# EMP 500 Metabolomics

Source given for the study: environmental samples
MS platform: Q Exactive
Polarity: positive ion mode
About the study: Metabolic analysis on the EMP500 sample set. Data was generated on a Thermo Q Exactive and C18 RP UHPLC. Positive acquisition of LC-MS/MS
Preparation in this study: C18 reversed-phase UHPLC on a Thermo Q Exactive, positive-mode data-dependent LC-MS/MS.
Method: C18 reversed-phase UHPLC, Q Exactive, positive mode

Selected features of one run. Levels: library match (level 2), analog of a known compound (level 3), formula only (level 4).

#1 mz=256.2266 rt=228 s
Top, 50-100%	69.0702 [C5H9+ (C10H21NO2 lost)], 81.0700 [C6H9+ (C9H21NO2 lost)], 95.0856 [C7H11+ (C8H19NO2 lost)], 97.1012 [C7H13+ (C8H17NO2 lost)], 109.1012 [C8H13+ (C7H17NO2 lost)], 203.1795 [C15H23+ (2 H2O + NH3 lost)]
High, 15-50%	55.0548 [C4H7+], 57.0704 [C4H9+ (C11H21NO2 lost)], 67.0544 [C5H7+ (C10H23NO2 lost)], 83.0858 [C6H11+ (C9H19NO2 lost)], 107.0857 [C8H11+ (C7H19NO2 lost)], 111.1169 [C8H15+ (C7H15NO2 lost)], 121.1011 [C9H13+ (C6H17NO2 lost)], 123.1169 [C9H15+ (C6H15NO2 lost)], 133.0649, 133.1013 [C10H13+ (C5H17NO2 lost)], 221.1904 [C15H25O+ (H2O + NH3 lost)], 256.2276 [C15H30NO2+ (precursor)]
Assignment: Composition C15H30NO2+; not identified further. Estimated probability 1.00.

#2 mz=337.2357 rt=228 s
Top, 50-100%	337.2358 [C20H33O4+ (precursor)]
Mid, 4-15%	67.0546 [C5H7+], 69.0703 [C5H9+], 79.0545 [C6H7+], 81.0701 [C6H9+], 91.0542 [C7H7+], 93.0700 [C7H9+], 95.0858 [C7H11+], 105.0701 [C8H9+], 119.0858 [C9H11+], 131.0860 [C10H11+], 133.1013 [C10H13+], 147.1172 [C11H15+ (C9H18O4 lost)], 319.0977, 319.2257 [C20H31O3+ (H2O lost)]
Low, 0-4%	107.0858 [C8H11+], 117.0700 [C9H9+], 121.1012 [C9H13+]
Assignment: Composition C20H33O4+; not identified further. Estimated probability 1.00.

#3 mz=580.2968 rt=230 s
Top, 50-100%	69.0338 [C4H5O+]
High, 15-50%	83.0493 [C5H7O+], 155.0703 [C8H11O3+]
Mid, 4-15%	87.0442 [C4H7O2+], 101.0598 [C5H9O2+], 169.0860 [C9H13O3+], 173.0810 [C8H13O4+]
Low, 0-4%	119.0703, 187.0965, 259.1178, 273.1328
Assignment: Ion C26H46NO13+, likely [M+NH4]+ of C26H42O13; structure open. Estimated probability 0.97.

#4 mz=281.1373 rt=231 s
Top, 50-100%	107.0856 [C8H11+ (C7H10O5 lost)], 135.0805 [C9H11O+ (C6H10O4 lost)]
High, 15-50%	69.0338 [C4H5O+]
Mid, 4-15%	57.0340 [C3H5O+], 61.0288 [C2H5O2+], 71.0495 [C4H7O+], 81.0337 [C5H5O+], 83.0493 [C5H7O+ (C10H14O4 lost)], 85.0285 [C4H5O2+ (C11H16O3 lost)], 91.0390 [C3H7O3+ (C12H14O2 lost)], 111.0441 [C6H7O2+ (C9H14O3 lost)], 119.0856 [C9H11+ (C6H10O5 lost)], 129.0546 [C6H9O3+ (C9H12O2 lost)], 136.0838, 147.0652 [C6H11O4+ (C9H10O lost)]
Low, 0-4%	55.0547
Assignment: Composition C15H21O5+; not identified further. Estimated probability 1.00.
Structure candidates for C15H22O6 [M+H-H2O]+, most likely first: Cc1ccc(C2OC(CO)C(O)C(C(O)CO)O2)cc1C (0.27); Cc1ccc(C2OCC(O)C(C(O)C(O)CO)O2)cc1C (0.09); Cc1ccc(C2OCC(O)C(C(O)C(O)CO)O2)c(C)c1 (0.07); other (0.57)

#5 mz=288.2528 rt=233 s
Top, 50-100%	88.0758 [C4H10NO+], 106.0863 [C4H12NO2+ (C12H22O lost)]
High, 15-50%	227.2005 [C14H27O2+ (C2H7NO lost)]
Mid, 4-15%	70.0654 [C4H8N+], 90.9767
Low, 0-4%	81.0701 [C6H9+], 95.0858 [C7H11+ (C9H23NO3 lost)], 109.1013 [C8H13+ (C8H21NO3 lost)], 121.1012
Assignment: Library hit: Lauryl diethanolamide; C16H33NO3; [M+H]+; C(CCCCCCC)CCCC(=O)N(CCO)CCO. Chain, branch and double-bond positions are not determined. Compound class: Fatty Acyls.

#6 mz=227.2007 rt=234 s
Top, 50-100%	69.0702 [C5H9+ (C9H18O2 lost)], 95.0856 [C7H11+ (C7H16O2 lost)], 109.1013 [C8H13+ (C6H14O2 lost)], 121.1012 [C9H13+ (C5H14O2 lost)], 123.1169 [C9H15+ (C5H12O2 lost)], 135.1169, 149.1326 [C11H17+ (C3H10O2 lost)], 151.1482 [C11H19+ (C3H8O2 lost)], 191.1795 [C14H23+ (2 H2O lost)]
High, 15-50%	55.0548 [C4H7+ (C10H20O2 lost)], 57.0703 [C4H9+ (C10H18O2 lost)], 81.0701 [C6H9+ (C8H18O2 lost)], 83.0857 [C6H11+ (C8H16O2 lost)], 85.0650 [C5H9O+ (C9H18O lost)], 90.9767, 93.0700 [C7H9+ (C7H18O2 lost)], 97.1012 [C7H13+ (C7H14O2 lost)], 107.0856 [C8H11+ (C6H16O2 lost)]
Assignment: Composition C14H27O2+; not identified further. Estimated probability 1.00.

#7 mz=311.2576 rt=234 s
Top, 50-100%	81.0701 [C6H9+], 95.0856 [C7H11+], 109.1012 [C8H13+]
High, 15-50%	67.0546 [C5H7+], 69.0703 [C5H9+], 83.0857 [C6H11+], 93.0699 [C7H9+], 119.0857 [C9H11+ (C10H24O3 lost)], 121.1012 [C9H13+ (C10H22O3 lost)], 123.1169 [C9H15+ (C10H20O3 lost)], 133.1012 [C10H13+ (C9H22O3 lost)], 135.1168 [C10H15+ (C9H20O3 lost)], 147.1168 [C11H15+ (C8H20O3 lost)], 161.1324 [C12H17+ (C7H18O3 lost)], 279.2318 [C18H31O2+ (CH4O lost)]
Mid, 4-15%	79.0544 [C6H7+], 107.0857 [C8H11+], 261.2215 [C18H29O+ (CH6O2 lost)]
Assignment: Composition C19H35O3+; not identified further. Likely class: Fatty Acyls. Estimated probability 1.00.

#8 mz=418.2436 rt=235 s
Top, 50-100%	201.1123 [C10H17O4+], 401.2173 [C20H33O8+ (NH3 lost)]
High, 15-50%	59.0608, 111.0441 [C6H7O2+], 119.0856 [C9H11+], 120.0888, 129.0547 [C6H9O3+]
Mid, 4-15%	55.0547 [C4H7+], 83.0493 [C5H7O+], 101.0598 [C5H9O2+], 121.0922, 147.0655 [C6H11O4+], 183.1013 [C10H15O3+], 255.1590 [C14H23O4+ (C6H13NO4 lost)], 273.1698 [C14H25O5+ (C6H11NO3 lost)], 402.2225
Assignment: Composition C20H36NO8+; not identified further. Estimated probability 1.00.

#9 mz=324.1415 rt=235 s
Top, 50-100%	123.1169 [C9H15+], 155.0316 [C5H8NaO4+ (C9H15NO2 lost)], 277.1407
High, 15-50%	81.0701 [C6H9+], 324.1420 [C14H23NNaO6+ (precursor)]
Mid, 4-15%	67.0546 [C5H7+], 95.0856 [C7H11+], 109.1014 [C8H13+], 115.0391 [C5H7O3+], 125.0965 [C8H13O+ (C6H10NNaO5 lost)], 141.0911 [C8H13O2+ (C6H10NNaO4 lost)], 278.1432
Low, 0-4%	93.0700, 121.1015, 133.0494
Assignment: Ion C14H23NNaO6+, likely [M+Na]+ of C14H23NO6; structure open. Likely class: Fatty Acyls. Estimated probability 0.96.

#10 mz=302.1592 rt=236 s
Top, 50-100%	123.1169 [C9H15+ (C5H9NO6 lost)]
High, 15-50%	83.0494 [C5H7O+], 84.0445 [C4H6NO+]
Mid, 4-15%	55.0547 [C4H7+], 56.0499 [C3H6N+], 57.0703 [C4H9+], 81.0702 [C6H9+], 82.0780, 86.0602 [C4H8NO+], 88.0758 [C4H10NO+], 95.0856 [C7H11+], 106.0863 [C4H12NO2+ (C10H12O4 lost)], 107.0855 [C8H11+ (C6H13NO6 lost)], 109.1014 [C8H13+ (C6H11NO6 lost)], 115.0390 [C5H7O3+ (C9H17NO3 lost)], 122.1089, 125.0962 [C8H13O+ (C6H11NO5 lost)], 284.2929
Assignment: Composition C14H24NO6+; not identified further. Estimated probability 0.96.

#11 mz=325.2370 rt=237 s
Top, 50-100%	141.1274 [C9H17O+ (C10H16O3 lost)], 155.1067 [C9H15O2+ (C10H18O2 lost)]
High, 15-50%	57.0340 [C3H5O+], 67.0546 [C5H7+], 81.0701 [C6H9+], 85.1013 [C6H13+], 95.0855 [C7H11+], 109.1014 [C8H13+], 113.0961 [C7H13O+], 121.1012 [C9H13+], 123.1169 [C9H15+], 223.2058 [C15H27O+ (C4H6O3 lost)], 325.2368 [C19H33O4+ (precursor)]
Mid, 4-15%	57.0704 [C4H9+], 93.0698 [C7H9+], 107.0856 [C8H11+], 125.0958 [C8H13O+], 135.1166 [C10H15+ (C9H18O4 lost)]
Assignment: Composition C19H33O4+; not identified further. Estimated probability 0.99.

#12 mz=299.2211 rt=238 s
Top, 50-100%	249.1849 [C16H25O2+ (CH6O2 lost)], 267.1954 [C16H27O3+ (CH4O lost)]
High, 15-50%	57.0704 [C4H9+], 85.0650 [C5H9O+], 137.0962 [C9H13O+ (C8H18O3 lost)]
Mid, 4-15%	79.0545 [C6H7+], 81.0700 [C6H9+], 93.0699 [C7H9+], 95.0856 [C7H11+], 97.1012 [C7H13+], 107.0855 [C8H11+ (C9H20O4 lost)], 109.1012 [C8H13+ (C9H18O4 lost)], 121.1011 [C9H13+ (C8H18O4 lost)], 123.0806 [C8H11O+ (C9H20O3 lost)], 133.1012 [C10H13+ (C7H18O4 lost)], 141.0912 [C8H13O2+ (C9H18O2 lost)], 268.1987, 281.2115 [C17H29O3+ (H2O lost)]
Assignment: Composition C17H31O4+; not identified further. Estimated probability 1.00.

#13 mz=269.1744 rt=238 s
Top, 50-100%	195.1381 [C12H19O2+ (C3H6O2 lost)]
High, 15-50%	109.1013 [C8H13+ (C7H12O4 lost)]
Mid, 4-15%	57.0703 [C4H9+], 73.0650 [C4H9O+ (C11H16O3 lost)], 95.0856 [C7H11+ (C8H14O4 lost)], 107.0855 [C8H11+ (C7H14O4 lost)], 125.0963 [C8H13O+ (C7H12O3 lost)], 135.0805 [C9H11O+ (C6H14O3 lost)], 137.0963 [C9H13O+ (C6H12O3 lost)], 139.0755 [C8H11O2+ (C7H14O2 lost)], 149.1326 [C11H17+ (C4H8O4 lost)], 151.1481 [C11H19+ (C4H6O4 lost)], 167.1433 [C11H19O+ (C4H6O3 lost)], 191.1430 [C13H19O+ (C2H6O3 lost)], 193.1589 [C13H21O+ (C2H4O3 lost)], 196.1416, 269.1736 [C15H25O4+ (precursor)]
Low, 0-4%	237.1480
Assignment: Ion C15H25O4+, likely [M+H]+ of C15H24O4; structure open. Estimated probability 0.91.

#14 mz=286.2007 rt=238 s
Top, 50-100%	195.1381 [C12H19O2+ (C3H9NO2 lost)], 269.1746 [C15H25O4+ (NH3 lost)]
Mid, 4-15%	95.0858 [C7H11+ (C8H17NO4 lost)], 109.1013 [C8H13+ (C7H15NO4 lost)], 135.0805 [C9H11O+ (C6H17NO3 lost)], 137.0962 [C9H13O+ (C6H15NO3 lost)], 139.0754 [C8H11O2+ (C7H17NO2 lost)], 149.1327 [C11H17+ (C4H11NO4 lost)], 151.1483 [C11H19+ (C4H9NO4 lost)], 175.1485 [C13H19+ (C2H9NO4 lost)], 191.1435 [C13H19O+ (C2H9NO3 lost)], 193.1590 [C13H21O+ (C2H7NO3 lost)], 196.1413, 237.1479 [C14H21O3+ (CH7NO lost)], 270.1779
Low, 0-4%	73.0652, 167.1431, 195.1014
Assignment: Composition C15H28NO4+; not identified further. Estimated probability 1.00.

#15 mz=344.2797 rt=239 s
Top, 50-100%	81.0702 [C6H9+], 123.1170 [C9H15+], 125.0963 [C8H13O+], 251.2002 [C16H27O2+ (C3H11NO2 lost)]
High, 15-50%	55.0187 [C3H3O+], 55.0550 [C4H7+], 67.0549 [C5H7+], 69.0705 [C5H9+], 83.0860 [C6H11+], 89.0598, 93.0701 [C7H9+], 95.0858 [C7H11+], 97.1020 [C7H13+], 107.0860 [C8H11+], 109.1011 [C8H13+], 121.1011 [C9H13+], 138.1287, 325.2394
Assignment: Composition C19H38NO4+; not identified further. Estimated probability 1.00.

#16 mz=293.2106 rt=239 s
Top, 50-100%	151.1119 [C10H15O+ (C8H14O2 lost)], 293.2106 [C18H29O3+ (precursor)]
High, 15-50%	81.0701 [C6H9+], 95.0855 [C7H11+ (C11H18O3 lost)], 131.0856 [C10H11+ (C8H18O3 lost)]
Mid, 4-15%	67.0547 [C5H7+], 93.0698 [C7H9+], 107.0854 [C8H11+ (C10H18O3 lost)], 109.1011 [C8H13+ (C10H16O3 lost)], 117.0911 [C6H13O2+ (C12H16O lost)], 123.0806 [C8H11O+ (C10H18O2 lost)], 123.1169 [C9H15+ (C9H14O3 lost)], 152.1156, 203.1064, 275.2009 [C18H27O2+ (H2O lost)]
Low, 0-4%	71.0496, 135.1172, 165.1279
Assignment: Composition C18H29O3+; not identified further. Estimated probability 1.00.

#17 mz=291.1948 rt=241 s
Top, 50-100%	249.1847 [C16H25O2+ (C2H2O lost)], 291.1954 [C18H27O3+ (precursor)]
Mid, 4-15%	81.0701 [C6H9+], 93.0701 [C7H9+ (C11H18O3 lost)], 121.1016 [C9H13+ (C9H14O3 lost)], 273.1853 [C18H25O2+ (H2O lost)]
Low, 0-4%	69.0703 [C5H9+], 79.0545 [C6H7+], 83.0861 [C6H11+], 119.0857 [C9H11+ (C9H16O3 lost)], 133.1017 [C10H13+ (C8H14O3 lost)], 145.1017 [C11H13+ (C7H14O3 lost)], 147.0803 [C10H11O+ (C8H16O2 lost)], 147.1165 [C11H15+ (C7H12O3 lost)], 161.0966 [C11H13O+ (C7H14O2 lost)], 191.1437 [C13H19O+ (C5H8O2 lost)], 249.2084, 250.1887
Assignment: Composition C18H27O3+; not identified further. Estimated probability 0.99.

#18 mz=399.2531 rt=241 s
Top, 50-100%	109.1014 [C8H13+]
Mid, 4-15%	67.0545 [C5H7+], 95.0495 [C6H7O+], 110.1045, 119.0858 [C9H11+], 131.0856 [C10H11+], 147.0806 [C10H11O+], 159.0806 [C11H11O+], 173.0963 [C12H13O+], 173.1334 [C13H17+], 183.1172 [C14H15+], 201.1277 [C14H17O+ (C11H18O3 lost)], 211.1125 [C15H15O+ (C10H20O3 lost)], 229.1223 [C15H17O2+ (C10H18O2 lost)], 381.2448 [C25H33O3+ (H2O lost)], 399.2548 [C25H35O4+ (precursor)]
Low, 0-4%	105.0706, 365.2342
Assignment: Ion C25H35O4+, likely [M+H]+ of C25H34O4; structure open. Likely class: Prenol lipids. Estimated probability 0.95.
Structure candidates for C25H34O4 [M+H]+, most likely first: Apo-12a(2)-fucoxanthinal, CC(C=O)=CC=CC=C(C)C=CC=C(C)C(=O)CC12OC1(C)CC(O)CC2(C)C (0.30); CC(C=O)=CC=CC=C(C)C=CC=C(C)C(O)=CC(=O)C1(C)CC(O)CC1(C)C (0.17); other (0.53)

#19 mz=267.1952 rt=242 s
Top, 50-100%	81.0701 [C6H9+ (C10H18O3 lost)], 95.0856 [C7H11+ (C9H16O3 lost)], 151.1120 [C10H15O+ (C6H12O2 lost)], 249.1852 [C16H25O2+ (H2O lost)]
High, 15-50%	67.0547 [C5H7+], 69.0704 [C5H9+ (C11H18O3 lost)], 71.0860 [C5H11+ (C11H16O3 lost)], 85.1012 [C6H13+ (C10H14O3 lost)], 93.0699 [C7H9+ (C9H18O3 lost)], 107.0857 [C8H11+ (C8H16O3 lost)], 109.1012 [C8H13+ (C8H14O3 lost)], 113.0961 [C7H13O+ (C9H14O2 lost)], 119.0855 [C9H11+ (C7H16O3 lost)], 121.1014 [C9H13+ (C7H14O3 lost)], 123.0808 [C8H11O+ (C8H16O2 lost)], 133.1013 [C10H13+ (C6H14O3 lost)], 179.1434 [C12H19O+ (C4H8O2 lost)], 221.1913
Assignment: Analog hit: FA 18:3;O | [M+H]+ | delta -28.0313 | -C2H4. So [M+H]+ of C16H26O3. Probably C2H4 fewer (chain two carbons shorter); the site is not known. The link is tentative.

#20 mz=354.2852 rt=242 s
Top, 50-100%	103.0754 [C5H11O2+]
Mid, 4-15%	59.0497 [C3H7O+], 87.0443 [C4H7O2+], 119.0705 [C5H11O3+], 308.8996
Low, 0-4%	55.0549, 89.0598, 163.1335
Assignment: Ion C17H40NO6+, likely [M+NH4]+ of C17H36O6; structure open. Likely class: Organooxygen compounds. Estimated probability 0.94.
Structure candidates for C17H36O6 [M+NH4]+, most likely first: CCCCOCCOCCOCOCCOCCOCCCC (0.42); other (0.58)

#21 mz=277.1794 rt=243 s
Top, 50-100%	137.0599 [C8H9O2+ (C9H16O lost)]
High, 15-50%	81.0702 [C6H9+ (C11H16O3 lost)], 121.1013 [C9H13+ (C8H12O3 lost)], 135.1170 [C10H15+ (C7H10O3 lost)], 170.0606, 277.1825 [C17H25O3+ (precursor)]
Mid, 4-15%	69.0702 [C5H9+], 79.0548 [C6H7+ (C11H18O3 lost)], 83.0858 [C6H11+ (C11H14O3 lost)], 93.0701 [C7H9+ (C10H16O3 lost)], 95.0858 [C7H11+ (C10H14O3 lost)], 107.0856 [C8H11+ (C9H14O3 lost)], 111.0442 [C6H7O2+ (C11H18O lost)], 119.0857 [C9H11+ (C8H14O3 lost)], 160.0762, 175.1121 [C12H15O+ (C5H10O2 lost)], 189.0751, 249.1401
Assignment: Composition C17H25O3+; not identified further. Estimated probability 1.00.

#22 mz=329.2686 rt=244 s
Top, 50-100%	57.0704 [C4H9+], 67.0546 [C5H7+], 81.0701 [C6H9+], 85.0649 [C5H9O+], 95.0856 [C7H11+], 97.0649 [C6H9O+], 113.0961 [C7H13O+], 237.2224 [C16H29O+ (C3H8O3 lost)]
High, 15-50%	55.0183 [C3H3O+], 57.0340 [C3H5O+], 69.0702 [C5H9+], 83.0858 [C6H11+], 99.0805 [C6H11O+], 109.1012 [C8H13+], 123.1168 [C9H15+], 135.1168 [C10H15+ (C9H22O4 lost)], 149.1325 [C11H17+ (C8H20O4 lost)], 219.2113 [C16H27+ (C3H10O4 lost)]
Assignment: Ion C19H37O4+, likely [M+H]+ of C19H36O4; structure open. Likely class: Glycerolipids. Estimated probability 0.96.

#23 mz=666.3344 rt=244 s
Top, 50-100%	69.0338 [C4H5O+]
High, 15-50%	155.0703 [C8H11O3+]
Mid, 4-15%	83.0493 [C5H7O+], 87.0441 [C4H7O2+], 101.0598 [C5H9O2+], 169.0858 [C9H13O3+], 173.0807 [C8H13O4+], 233.1898 [C16H25O+]
Low, 0-4%	109.1012, 234.1943, 259.1179
Assignment: Ion C30H52NO15+, likely [M+NH4]+ of C30H48O15; structure open. Likely class: Carboxylic acids and derivatives. Estimated probability 0.99.

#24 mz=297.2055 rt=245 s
Top, 50-100%	81.0700 [C6H9+], 109.0649 [C7H9O+ (C10H20O3 lost)], 113.0598 [C6H9O2+ (C11H20O2 lost)], 123.0805 [C8H11O+ (C9H18O3 lost)], 127.0754 [C7H11O2+ (C10H18O2 lost)], 265.1797 [C16H25O3+ (CH4O lost)]
High, 15-50%	57.0704 [C4H9+], 67.0546 [C5H7+], 71.0495 [C4H7O+], 85.0286 [C4H5O2+], 85.0650 [C5H9O+], 93.0701 [C7H9+], 95.0856 [C7H11+], 109.1012 [C8H13+ (C9H16O4 lost)], 121.1013 [C9H13+ (C8H16O4 lost)], 133.1012 [C10H13+ (C7H16O4 lost)], 247.1696 [C16H23O2+ (CH6O2 lost)], 279.2318
Assignment: Tentative composition C17H29O4+. Estimated probability 0.82.

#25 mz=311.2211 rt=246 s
Top, 50-100%	95.0855 [C7H11+], 293.2109 [C18H29O3+ (H2O lost)]
High, 15-50%	57.0703 [C4H9+], 67.0546 [C5H7+], 69.0702 [C5H9+], 71.0858 [C5H11+], 81.0701 [C6H9+], 83.0859 [C6H11+], 97.1013 [C7H13+], 107.0855 [C8H11+], 109.1013 [C8H13+], 121.1015 [C9H13+ (C9H18O4 lost)], 179.1432 [C12H19O+ (C6H12O3 lost)], 247.2055 [C17H27O+ (CH2O2 + H2O lost)], 275.2004 [C18H27O2+ (2 H2O lost)]
Mid, 4-15%	73.0287, 127.1118, 135.1168 [C10H15+ (C8H16O4 lost)]
Assignment: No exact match. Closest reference: 8-hydroxy-8-(3-octyloxiran-2-yl)octanoic acid, CCCCCCCCC1OC1C(O)CCCCCCC(=O)O ([M+H-H2O]+ 297.2424), shifted by +13.9793 (+O -H2). That gives C18H31O4+. Treat the relationship as a lead only.

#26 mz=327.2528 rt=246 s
Top, 50-100%	67.0546 [C5H7+], 81.0701 [C6H9+], 93.0700 [C7H9+], 95.0856 [C7H11+], 109.1013 [C8H13+], 121.1013 [C9H13+], 135.1170 [C10H15+ (C9H20O4 lost)], 139.1119 [C9H15O+ (C10H20O3 lost)], 277.2158 [C18H29O2+ (CH6O2 lost)], 295.2262 [C18H31O3+ (CH4O lost)]
High, 15-50%	69.0702 [C5H9+], 79.0544 [C6H7+], 97.1013 [C7H13+], 107.0856 [C8H11+], 119.0857 [C9H11+], 125.0962 [C8H13O+], 137.0963 [C9H13O+ (C10H22O3 lost)], 259.2054 [C18H27O+ (CH8O3 lost)]
Assignment: Composition C19H35O4+; not identified further. Estimated probability 1.00.

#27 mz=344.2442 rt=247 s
Top, 50-100%	137.0599 [C8H9O2+], 277.1797 [C17H25O3+ (CH9NO2 lost)]
High, 15-50%	295.1906 [C17H27O4+ (CH7NO lost)]
Mid, 4-15%	67.0547 [C5H7+], 69.0703 [C5H9+], 81.0701 [C6H9+], 89.0599, 95.0855 [C7H11+], 107.0852 [C8H11+], 109.1015 [C8H13+], 111.0439 [C6H7O2+], 121.1013 [C9H13+], 135.1169 [C10H15+], 193.1226, 203.1797 [C15H23+ (C3H11NO5 lost)], 231.1747 [C16H23O+ (C2H11NO4 lost)], 249.1850 [C16H25O2+ (C2H9NO3 lost)], 278.1834
Assignment: Ion C18H34NO5+, likely [M+NH4]+ of C18H30O5; structure open. Estimated probability 0.96.
Structure candidates for C18H30O5 [M+NH4]+, most likely first: 11-(2-methoxy-3,4-dimethyl-5-oxofuran-2-yl)undecanoic acid, COC1(CCCCCCCCCCC(=O)O)OC(=O)C(C)=C1C (0.21); COC(=O)CCCCCCCCCCC1(O)OC(=O)C(C)=C1C (0.05); methyl 13-oxo-13-(2-oxooxolan-3-yl)tridecanoate, COC(=O)CCCCCCCCCCCC(=O)C1CCOC1=O (0.04); other (0.70)

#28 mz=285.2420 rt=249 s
Top, 50-100%	57.0704 [C4H9+], 69.0702 [C5H9+], 81.0701 [C6H9+], 83.0857 [C6H11+], 95.0856 [C7H11+ (C10H22O3 lost)], 97.1013 [C7H13+ (C10H20O3 lost)], 109.1013 [C8H13+ (C9H20O3 lost)], 217.1955 [C16H25+ (CH8O3 lost)], 235.2058 [C16H27O+ (CH6O2 lost)]
High, 15-50%	55.0547 [C4H7+], 85.0650 [C5H9O+], 111.1168 [C8H15+ (C9H18O3 lost)], 113.0962, 123.1171 [C9H15+ (C8H18O3 lost)], 127.1122, 133.1013 [C10H13+ (C7H20O3 lost)], 161.1324, 271.2261
Assignment: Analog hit: Methyl 12-hydroxyoctadecanoate | CCCCCCC(O)CCCCCCCCCCC(=O)OC | [M+H]+ | delta -30.0470 | -C2H6. Formula C17H32O3, [M+H]+. The formula is firmer than the structure.

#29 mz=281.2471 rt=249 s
Top, 50-100%	69.0701 [C5H9+], 81.0701 [C6H9+], 83.0856 [C6H11+ (C12H22O2 lost)], 95.0857 [C7H11+ (C11H22O2 lost)], 97.1013 [C7H13+ (C11H20O2 lost)], 107.0857 [C8H11+ (C10H22O2 lost)], 109.1013 [C8H13+ (C10H20O2 lost)]
High, 15-50%	55.0548 [C4H7+], 57.0704 [C4H9+], 67.0546 [C5H7+], 71.0858 [C5H11+], 119.0858 [C9H11+ (C9H22O2 lost)], 121.1013 [C9H13+ (C9H20O2 lost)], 123.1169 [C9H15+ (C9H18O2 lost)], 133.1016 [C10H13+ (C8H20O2 lost)], 135.0807 [C9H11O+ (C9H22O lost)], 147.1170 [C11H15+ (C7H18O2 lost)], 249.1850
Assignment: Composition C18H33O2+; not identified further. Estimated probability 1.00.
